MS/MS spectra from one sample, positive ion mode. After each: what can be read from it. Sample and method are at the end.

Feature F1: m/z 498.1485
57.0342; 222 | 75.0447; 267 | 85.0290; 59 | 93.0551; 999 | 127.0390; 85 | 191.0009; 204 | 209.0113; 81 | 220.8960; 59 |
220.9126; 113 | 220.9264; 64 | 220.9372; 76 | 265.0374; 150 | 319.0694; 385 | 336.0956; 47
Ion C15H32NO15S+, likely [M+NH4]+ of C15H28O15S; structure open. Estimated probability 0.90. Observed at 1.8 min.
Annotated peaks: 336.0956 C9H22NO10S+; 319.0694 C9H19O10S+; 209.0113 C6H9O6S+; 191.0009 C6H7O5S+; 127.0390 C6H7O3+; 93.0551 C3H9O3+; 85.0290 C4H5O2+; 75.0447 C3H7O2+; 57.0342 C3H5O+

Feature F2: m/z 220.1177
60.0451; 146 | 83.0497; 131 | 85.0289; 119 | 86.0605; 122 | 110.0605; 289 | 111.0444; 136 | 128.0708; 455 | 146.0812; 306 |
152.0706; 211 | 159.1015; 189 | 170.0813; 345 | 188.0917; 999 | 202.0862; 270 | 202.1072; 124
Ion C9H18NO5+, likely [M+H]+ of C9H17NO5; structure open. Estimated probability 0.93. Observed at 1.8 min.
Annotated peaks: 202.1072 C9H16NO4+; 188.0917 C8H14NO4+; 170.0813 C8H12NO3+; 159.1015 C8H15O3+; 152.0706 C8H10NO2+; 146.0812 C6H12NO3+; 128.0708 C6H10NO2+; 111.0444 C6H7O2+; 110.0605 C6H8NO+; 86.0605 C4H8NO+; 85.0289 C4H5O2+; 83.0497 C5H7O+; 60.0451 C2H6NO+

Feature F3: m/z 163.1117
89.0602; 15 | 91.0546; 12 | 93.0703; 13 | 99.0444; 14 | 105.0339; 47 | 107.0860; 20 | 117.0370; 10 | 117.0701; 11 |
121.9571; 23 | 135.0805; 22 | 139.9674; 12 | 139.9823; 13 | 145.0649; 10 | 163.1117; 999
Ion formula C11H15O+; adduct and structure open. Estimated probability 1.00. Observed at 1.8 min.
Annotated peaks: 163.1117 precursor; 135.0805 C9H11O+; 117.0701 C9H9+; 107.0860 C8H11+; 105.0339 C7H5O+; 93.0703 C7H9+; 91.0546 C7H7+

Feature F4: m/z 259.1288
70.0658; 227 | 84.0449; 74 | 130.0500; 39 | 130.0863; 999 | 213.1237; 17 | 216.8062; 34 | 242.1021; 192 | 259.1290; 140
Ion C11H19N2O5+, likely [M+H]+ of C11H18N2O5; structure open. Likely class: Carboxylic acids and derivatives. Estimated probability 1.00. Observed at 1.8 min.
Annotated peaks: 259.1290 precursor; 242.1021 C11H16NO5+; 130.0863 C6H12NO2+; 84.0449 C4H6NO+; 70.0658 C4H8N+
Chance of each structure for C11H18N2O5 [M+H]+: COC(=O)C1CCCN1C(=O)CCC(N)C(=O)O (in silico) 0.14; none of these 0.86

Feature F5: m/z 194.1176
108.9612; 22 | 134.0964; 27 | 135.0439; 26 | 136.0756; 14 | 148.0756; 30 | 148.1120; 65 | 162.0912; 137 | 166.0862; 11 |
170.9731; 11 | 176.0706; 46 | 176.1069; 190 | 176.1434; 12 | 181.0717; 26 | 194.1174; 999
Ion formula C11H16NO2+; adduct and structure open. Estimated probability 1.00. Observed at 1.8 min.
Annotated peaks: 194.1174 precursor; 176.1069 C11H14NO+; 166.0862 C9H12NO2+; 162.0912 C10H12NO+; 148.1120 C10H14N+; 148.0756 C9H10NO+; 136.0756 C8H10NO+; 135.0439 C8H7O2+; 134.0964 C9H12N+

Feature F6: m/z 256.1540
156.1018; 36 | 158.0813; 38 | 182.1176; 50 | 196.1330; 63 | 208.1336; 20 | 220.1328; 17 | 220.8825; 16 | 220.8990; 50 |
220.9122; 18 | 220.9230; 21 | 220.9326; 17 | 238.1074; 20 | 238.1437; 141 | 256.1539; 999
Ion C13H22NO4+, likely [M+H]+ of C13H21NO4; structure open. Estimated probability 0.83. Observed at 1.8 min.
Annotated peaks: 256.1539 precursor; 238.1437 C13H20NO3+; 220.1328 C13H18NO2+; 208.1336 C12H18NO2+; 196.1330 C11H18NO2+; 182.1176 C10H16NO2+; 158.0813 C7H12NO3+; 156.1018 C8H14NO2+

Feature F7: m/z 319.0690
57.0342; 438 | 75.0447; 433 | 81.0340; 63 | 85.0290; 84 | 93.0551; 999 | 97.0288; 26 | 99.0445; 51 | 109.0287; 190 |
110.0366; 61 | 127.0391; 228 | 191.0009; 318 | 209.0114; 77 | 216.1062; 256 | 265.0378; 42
Ion C9H19O10S+, likely [M+H]+ of C9H18O10S; structure open. Estimated probability 0.97. Observed at 1.9 min.
Annotated peaks: 265.0378 C9H13O7S+; 209.0114 C6H9O6S+; 191.0009 C6H7O5S+; 127.0391 C6H7O3+; 109.0287 C6H5O2+; 99.0445 C5H7O2+; 93.0551 C3H9O3+; 85.0290 C4H5O2+; 81.0340 C5H5O+; 75.0447 C3H7O2+; 57.0342 C3H5O+
Chance of each structure for C9H18O10S [M+H]+: O=S(=O)(O)CC1OC(OCC(O)CO)C(O)C(O)C1O 0.48; O=S(=O)(O)CC1OC(OC(CO)CO)C(O)C(O)C1O 0.12; none of these 0.40

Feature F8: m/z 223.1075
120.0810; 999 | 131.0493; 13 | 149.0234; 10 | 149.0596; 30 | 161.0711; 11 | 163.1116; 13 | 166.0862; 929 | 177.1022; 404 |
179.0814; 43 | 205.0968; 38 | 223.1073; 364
Neutral formula C11H14N2O3 ([M+H]+); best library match Glycyl-L-phenylalanine, SMILES NCC(=O)NC(Cc1ccccc1)C(=O)O. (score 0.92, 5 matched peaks). Observed at 1.8 min.
Annotated peaks: 223.1073 precursor; 205.0968 C11H13N2O2+; 177.1022 C10H13N2O+; 166.0862 C9H12NO2+ (*NC(Cc1ccccc1)C(=O)O); 149.0596 C9H9O2+ (*C(Cc1ccccc1)C(=O)O); 131.0493 C9H7O+; 120.0810 C8H10N+ phenylalanine immonium

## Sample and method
Study organism: Synechococcus and Environmental
Mass spectrometer: Q-Exactive HF
Preparation in this study: DOM extracted on PPL solid phase; LC-MS/MS on Q-Exactive HF in positive mode, data-dependent MS2.
Method: Q-Exactive HF, positive mode, MS2
Dataset: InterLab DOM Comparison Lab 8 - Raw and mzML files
